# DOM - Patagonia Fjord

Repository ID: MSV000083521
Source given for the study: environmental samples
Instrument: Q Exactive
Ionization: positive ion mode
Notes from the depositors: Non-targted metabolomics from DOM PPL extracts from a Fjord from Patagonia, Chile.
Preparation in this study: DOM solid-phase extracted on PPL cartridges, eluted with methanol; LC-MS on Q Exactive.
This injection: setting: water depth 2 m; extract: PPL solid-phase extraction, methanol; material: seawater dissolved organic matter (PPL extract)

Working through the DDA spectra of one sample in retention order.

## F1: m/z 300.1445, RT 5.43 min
(237.1122, 1000) C13H17O4+ (loss of CH5NO2);
(265.1073, 931) C14H17O5+ (loss of H2O + NH3);
(219.1018, 888) C13H15O3+ (loss of CH7NO3);
(195.1015, 879) C11H15O3+;
(283.1179, 752) C14H19O6+ (loss of NH3);
(177.0911, 662) C11H13O2+;
(123.0804, 644);
(179.0704, 505) C10H11O3+;
(167.0703, 425) C9H11O3+;
(265.1432, 375)
Result: Likely formula C14H18O6 ([M+NH4]+, ion C14H22NO6+).

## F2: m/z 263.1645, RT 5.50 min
(263.1640, 1000) C16H23O3+ precursor;
(187.1117, 174) C13H15O+ (loss of C3H8O2);
(245.1535, 90) C16H21O2+ (loss of H2O);
(163.1118, 49) C11H15O+;
(101.0597, 27) C5H9O2+;
(205.1223, 24) C13H17O2+ (loss of C3H6O);
(203.1431, 19) C14H19O+ (loss of C2H4O2);
(125.0598, 16) C7H9O2+;
(123.0804, 16);
(185.1325, 16) C14H17+ (loss of C2H6O3)
Result: Composition C16H23O3+; not identified further.

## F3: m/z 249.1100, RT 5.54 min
(249.1099, 1000) C12H18NaO4+ precursor;
(203.1043, 554) C11H16NaO2+ (loss of CH2O2);
(231.1378, 296);
(161.0939, 138) C9H14NaO+ (loss of C3H4O3);
(231.1005, 128);
(115.0390, 54) C5H7O3+;
(189.1273, 51);
(175.0754, 41) C11H11O2+ (loss of CH7NaO2);
(159.0654, 39) C7H11O4+ (loss of C5H7Na);
(99.0441, 37) C5H7O2+
Result: Likely formula C12H18O4 ([M+Na]+, ion C12H18NaO4+).

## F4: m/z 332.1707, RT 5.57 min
(169.0859, 1000) C9H13O3+;
(167.1067, 664) C10H15O2+;
(255.1227, 546) C13H19O5+ (loss of C2H7NO2);
(111.0440, 417) C6H7O2+;
(191.1065, 409) C12H15O2+;
(109.0648, 405) C7H9O+;
(101.0597, 402) C5H9O2+;
(209.1172, 399) C12H17O3+;
(237.1121, 343) C13H17O4+ (loss of C2H9NO3);
(219.1016, 280) C13H15O3+
Result: Likely formula C15H22O7 ([M+NH4]+, ion C15H26NO7+).

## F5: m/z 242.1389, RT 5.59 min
(179.1067, 1000) C11H15O2+ (loss of CH5NO2);
(109.0649, 656) C7H9O+;
(183.1016, 596) C10H15O3+ (loss of C2H5NO);
(135.0440, 537);
(207.1016, 528) C12H15O3+ (loss of H2O + NH3);
(153.0546, 492) C8H9O3+ (loss of C4H11NO);
(225.1122, 474) C12H17O4+ (loss of NH3);
(189.0910, 473) C12H13O2+ (loss of 2 H2O + NH3);
(111.0441, 372) C6H7O2+;
(161.0961, 362) C11H13O+ (loss of CH7NO3)
Result: Composition C12H20NO4+; not identified further.

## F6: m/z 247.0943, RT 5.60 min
(247.0940, 1000) C12H16NaO4+ precursor;
(113.0597, 232) C6H9O2+;
(131.0703, 185) C6H11O3+;
(194.1258, 101);
(202.1228, 59);
(128.0787, 54);
(230.1466, 49);
(187.1115, 47);
(127.0754, 42) C7H11O2+;
(109.0649, 38) C7H9O+
Result: Composition C12H16NaO4+; not identified further. This ion alone may not settle the call.

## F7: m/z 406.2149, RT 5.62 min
(406.2141, 1000) C23H33ClNO3+ precursor;
(388.2043, 851) C23H31ClNO2+ (loss of H2O);
(119.0856, 157) C9H11+;
(91.0543, 103) C7H7+;
(216.1386, 93) C14H18NO+;
(113.0153, 60) C6H6Cl+;
(136.1121, 55) C9H14N+;
(93.0700, 48) C7H9+;
(188.1433, 46) C13H18N+;
(234.1492, 38) C14H20NO2+
Result: Likely formula C23H32ClNO3 ([M+H]+, ion C23H33ClNO3+).
Ranked candidates for C23H32ClNO3 [M+H]+: halichlorine, CC1C=CC(O)C=C(Cl)CCOC(=O)C2=CCC3CCCC4(CCCC14)N3C2 0.19 | other 0.81

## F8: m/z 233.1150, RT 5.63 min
(151.0754, 1000) C9H11O2+ (loss of C3H7NaO);
(233.1150, 492) C12H18NaO3+ precursor;
(123.0805, 491);
(183.1017, 141) C10H15O3+ (loss of C2H3Na);
(105.0700, 124) C8H9+;
(95.0856, 71) C7H11+;
(133.0648, 52) C9H9O+;
(215.1277, 29);
(81.0701, 27);
(79.0544, 22)
Result: Composition C12H18NaO3+; not identified further. This ion alone may not settle the call.

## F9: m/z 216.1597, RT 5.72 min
(181.1222, 1000) C11H17O2+ (loss of H2O + NH3);
(153.1273, 336) C10H17O+ (loss of CH5NO2);
(163.1116, 334) C11H15O+ (loss of 2 H2O + NH3);
(121.1011, 264);
(199.1327, 226) C11H19O3+ (loss of NH3);
(135.1167, 185) C10H15+ (loss of CH7NO3);
(123.0803, 165);
(107.0855, 63) C8H11+;
(95.0855, 50) C7H11+;
(139.1116, 46) C9H15O+ (loss of C2H7NO2)
Result: Likely formula C11H18O3 ([M+NH4]+, ion C11H22NO3+).
Ranked candidates for C11H18O3 [M+NH4]+: 5-(6-oxoheptyl)oxolan-2-one, CC(=O)CCCCCC1CCC(=O)O1 0.30 | undecane-2,5,10-trione, CC(=O)CCCCC(=O)CCC(C)=O 0.12 | CC(=O)CCCCC1OC(=O)CC1C (in silico) 0.04 | other 0.54

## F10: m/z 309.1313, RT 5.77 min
(309.1313, 1000) C14H22NaO6+ precursor;
(249.1101, 667) C12H18NaO4+ (loss of C2H4O2);
(161.0941, 337) C9H14NaO+;
(251.1258, 324) C12H20NaO4+ (loss of C2H2O2);
(291.1587, 130);
(203.1055, 125);
(291.1222, 105);
(231.1007, 79);
(123.0805, 75);
(109.0649, 70) C7H9O+
Result: Likely formula C14H22O6 ([M+Na]+, ion C14H22NaO6+).

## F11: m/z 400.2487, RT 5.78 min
(400.2484, 1000) C24H34NO4+ precursor;
(215.1670, 399) C15H21N+•;
(200.1433, 160) C14H18N+;
(214.1590, 75) C15H20N+;
(270.2217, 41) C19H28N+;
(187.1356, 24);
(144.0808, 20) C10H10N+;
(212.1434, 20) C15H18N+;
(186.1275, 13);
(146.0963, 11)
Result: Tentative composition C24H34NO4+.

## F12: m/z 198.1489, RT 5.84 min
(198.1486, 1000) C11H20NO2+ precursor;
(135.1167, 882) C10H15+ (loss of CH5NO2);
(152.1434, 794) C10H18N+ (loss of CH2O2);
(153.1273, 396) C10H17O+ (loss of CH3NO);
(107.0855, 338) C8H11+ (loss of C3H9NO2);
(93.0699, 284) C7H9+;
(97.0648, 258) C6H9O+;
(81.0700, 184) C6H9+;
(95.0855, 181) C7H11+;
(170.1539, 181) C10H20NO+ (loss of CO)
Result: Composition C11H20NO2+; not identified further.
